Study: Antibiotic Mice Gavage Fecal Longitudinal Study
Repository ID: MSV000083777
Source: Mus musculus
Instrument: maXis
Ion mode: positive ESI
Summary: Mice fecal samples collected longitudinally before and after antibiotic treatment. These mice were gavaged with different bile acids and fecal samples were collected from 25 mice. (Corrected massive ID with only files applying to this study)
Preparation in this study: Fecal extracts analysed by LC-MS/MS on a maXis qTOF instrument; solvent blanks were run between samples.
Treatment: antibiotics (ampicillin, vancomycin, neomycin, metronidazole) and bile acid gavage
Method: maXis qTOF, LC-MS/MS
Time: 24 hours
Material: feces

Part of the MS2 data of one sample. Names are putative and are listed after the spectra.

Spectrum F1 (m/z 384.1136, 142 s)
strong (>30%): 162.0769 [C7H8N5+] 188.0570 [C10H8N2O2+•] 192.0499 234.0622 252.0712 [C9H10N5O4+ (*n1cnc2c(NC(CC(=O)O)C(=O)O)ncnc21)]
medium (5-30%): 136.0599 [C4H10NO4+] 137.0481 206.0662 [C8H8N5O2+]
weak (<5%): 163.0803 235.0574
Spectrum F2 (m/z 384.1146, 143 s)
strong (>30%): 136.0621 [C7H8N2O+•] 162.0770 [C7H8N5+] 188.0554 192.0516 252.0721 [C9H10N5O4+ (*n1cnc2c(NC(CC(=O)O)C(=O)O)ncnc21)]
medium (5-30%): 189.0581 193.0546 206.0670 [C8H8N5O2+] 234.0600 253.0754
weak (<5%): 207.0742
Spectrum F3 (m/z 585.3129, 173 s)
strong (>30%): 213.1217 [C10H17N2O3+] 230.1391 [C14H18N2O+•] 248.1487 [C11H22NO5+] 309.1788 [C16H25N2O4+] 310.1781 [C20H24NO2+] 549.2935
medium (5-30%): 195.1128 [C10H15N2O2+] 212.1294 [C14H16N2+•] 261.1609 [C20H21+] 289.1533 [C16H21N2O3+] 291.1739 [C21H23O+] 319.1651 [C17H23N2O4+] 501.2738 502.2848 [C24H42N2O9+•]
Spectrum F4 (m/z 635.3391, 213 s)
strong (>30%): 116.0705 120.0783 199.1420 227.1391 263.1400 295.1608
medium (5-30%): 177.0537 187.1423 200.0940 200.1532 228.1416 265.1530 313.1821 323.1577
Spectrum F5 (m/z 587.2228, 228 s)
strong (>30%): 177.0539 [C10H9O3+]
medium (5-30%): 145.0286 [C9H5O2+] 147.0448 178.0568 235.1462 [C18H19+] 265.1512 441.1886 [C25H29O7+]
Spectrum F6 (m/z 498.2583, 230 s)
strong (>30%): 177.0547 [C10H9O3+] 234.1116 [C13H16NO3+]
medium (5-30%): 145.0284 [C9H5O2+] 178.0582 233.1308 235.1157 305.1882 [C22H25O+] 322.2099 [C17H28N3O3+] 498.2568 [precursor]
weak (<5%): 304.2038 306.1877 323.2155
Spectrum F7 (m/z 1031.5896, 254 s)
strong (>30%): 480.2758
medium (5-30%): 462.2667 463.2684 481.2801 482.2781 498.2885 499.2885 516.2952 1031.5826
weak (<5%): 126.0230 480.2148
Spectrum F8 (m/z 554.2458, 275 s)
strong (>30%): 554.2462 [precursor]
medium (5-30%): 137.0470 148.0049 184.0732 197.1316 249.1655 [C13H23F2O2+] 250.1222 263.1793 277.1468 [C11H19F2N4O2+] 295.1805 298.1900 326.1829 536.2375 [C28H29F3N7O+ loss of H2O] 552.2324
Spectrum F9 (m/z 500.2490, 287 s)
strong (>30%): 151.0747 [C9H11O2+] 191.1058 [C12H15O2+]
medium (5-30%): 105.0711 141.0206 151.1134 152.0780 175.0748 [C11H11O2+] 175.1094 177.0537 [C10H9O3+] 177.0880 184.0703 205.1259 271.1652 289.1810 [C21H23N+•]
Spectrum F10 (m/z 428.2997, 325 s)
strong (>30%): 85.0273 [C4H5O2+] 137.0945 [C9H13O+] 213.1630 [C16H21+] 231.1746 [C16H23O+] 249.1824 [C16H25O2+] 428.2971 [precursor]
medium (5-30%): 107.0846 [C8H11+] 109.1022 119.0861 121.1003 [C9H13+] 133.1000 [C10H13+] 135.1149 144.0999 147.1160 [C11H15+]
Spectrum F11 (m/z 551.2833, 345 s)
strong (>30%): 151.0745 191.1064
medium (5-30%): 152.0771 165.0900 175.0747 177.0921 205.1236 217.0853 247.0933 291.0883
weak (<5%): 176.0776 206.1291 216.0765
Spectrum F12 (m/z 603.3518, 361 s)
strong (>30%): 151.0754 [C9H11O2+] 191.1063 [C12H15O2+]
medium (5-30%): 123.1150 135.1157 [C10H15+] 141.0150 149.1303 153.1310 175.0765 177.0894 [C11H13O2+] 203.1798 205.1224 [C13H17O2+] 217.0861 [C13H13O3+] 247.0948 [C14H15O4+] 327.1080
Spectrum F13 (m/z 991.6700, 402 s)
strong (>30%): 496.3402 497.3394
medium (5-30%): 104.1073 [C5H14NO+] 184.0715 [C5H15NO4P+] 498.3424 991.6716 [precursor]
Spectrum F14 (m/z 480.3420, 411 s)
strong (>30%): 104.1069 [C5H14NO+] 124.9995 [C2H6O4P+] 184.0726 [C5H15NO4P+]
medium (5-30%): 86.0947 166.0614 [C5H13NO3P+] 181.0247 [C5H10O5P+] 182.0310 185.0747 240.0986 [C8H19NO5P+] 480.3394 [precursor]
weak (<5%): 110.0665 165.0905 [C10H13O2+] 308.2927 [C20H38NO+] 318.2509
Spectrum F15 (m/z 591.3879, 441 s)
strong (>30%): 151.0755 [C9H11O2+]
medium (5-30%): 141.0174 [C6H5O4+] 152.0770 175.0735 [C11H11O2+] 176.0790 177.0901 [C11H13O2+] 191.1059 [C12H15O2+] 205.1219 [C13H17O2+] 217.0839 [C13H13O3+] 480.3521
weak (<5%): 247.0930 291.0848 [C15H15O6+]
Spectrum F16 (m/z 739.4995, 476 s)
strong (>30%): 86.0966 [C5H12N+] 116.0704 [C5H10NO2+] 120.0794 [C8H10N+] 263.1374 [C14H19N2O3+] 459.3558 [C28H47N2O3+]
medium (5-30%): 103.0513 233.1641 [C14H21N2O+] 234.1678 261.1585 [C15H21N2O2+] 264.1416 346.2658 364.2824 [C22H38NO3+] 460.3568 477.3650
Spectrum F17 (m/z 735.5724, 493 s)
strong (>30%): 379.2817
medium (5-30%): 377.2678 [C23H37O4+] 380.2862
Spectrum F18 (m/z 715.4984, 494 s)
strong (>30%): 86.0966 [C5H12N+] 263.1374 [C14H19N2O3+] 435.3572
medium (5-30%): 116.0694 [C5H10NO2+] 120.0801 [C8H10N+] 233.1648 [C14H21N2O+] 261.1601 [C15H21N2O2+] 264.1425 322.2723 [C20H36NO2+] 340.2895 371.2666 [C23H35N2O2+] 436.3594 454.3766 [C29H48N3O+]
weak (<5%): 407.3487 [C26H47O3+]

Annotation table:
F1 (384.1136): Level 2: S-N6-succinyladenosine | C14H17N5O8 | [M+H]+ | O=C(O)CC(Nc1ncnc2c1ncn2C1OC(CO)C(O)C1O)C(=O)O Regioisomers cannot be ruled out by MS2. (Purine nucleosides)
F2 (384.1146): C14H17N5O8, seen as [M+H]+. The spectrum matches S-N6-succinyladenosine, O=C(O)CC(Nc1ncnc2c1ncn2C1OC(CO)C(O)C1O)C(=O)O (MSI level 2). Compound class: Purine nucleosides.
F3 (585.3129): Likely formula C27H44N4O10 ([M+H]+, ion C27H45N4O10+). Likely class: Carboxylic acids and derivatives.
Chance of each structure for C27H44N4O10 [M+H]+: CC(C)CC(NCC(=O)C(O)C(O)C(O)CO)C(=O)N1CCCC1C(=O)N1CCCC1C(=O)N1CCCC1C(=O)O (in silico) (0.15); CCC(C)C(NCC(=O)C(O)C(O)C(O)CO)C(=O)N1CCCC1C(=O)N1CCCC1C(=O)N1CCCC1C(=O)O (in silico) (0.05); something else (0.80)
F4 (635.3391): No annotation.
F5 (587.2228): Likely formula C29H34N2O11 ([M+H]+, ion C29H35N2O11+).
F6 (498.2583): Tentative: Di-feruloyl-spermidine (C27H35N3O6, [M+H]+), COc1cc(C=CC(=O)NCCCCNCCCNC(=O)C=Cc2ccc(O)c(OC)c2)ccc1O, or a close isomer. Class: Benzenoids > Phenols.
F7 (1031.5896): The ion is C52H91N2O14S2+. Likely class: Steroids and steroid derivatives.
Chance of each structure for C26H45NO7S [2M+H]+: taurohyocholic acid, CC(CCC(=O)NCCS(=O)(=O)O)C1CCC2C3C(O)C(O)C4CC(O)CCC4(C)C3CCC12C (0.30); something else (0.70)
F8 (554.2458): Ion C28H31F3N7O2+; neutral C28H30F3N7O2, RDBE 16; structure open.
F9 (500.2490): The ion is C24H38NO10+.
F10 (428.2997): [M+H]+ of CAR 16:2;O2, C23H41NO6 (rule-based lipid annotation). Only the carbons, unsaturation and extra oxygens of the chain are known.
F11 (551.2833): Unassigned.
F12 (603.3518): The ion is C34H51O9+.
F13 (991.6700): The ion is C48H101N2O14P2+. Likely class: Glycerophospholipids.
F14 (480.3420): Likely formula C24H50NO6P ([M+H]+, ion C24H51NO6P+). Likely class: Glycerophospholipids.
F15 (591.3879): The ion is C34H55O8+. Likely class: Prenol lipids.
F16 (739.4995): Likely formula C42H66N4O7 ([M+H]+, ion C42H67N4O7+). Likely class: Carboxylic acids and derivatives.
F17 (735.5724): The ion is C42H80NaO8+. Likely class: Glycerolipids.
F18 (715.4984): Likely formula C40H66N4O7 ([M+H]+, ion C40H67N4O7+). Likely class: Polypeptides.
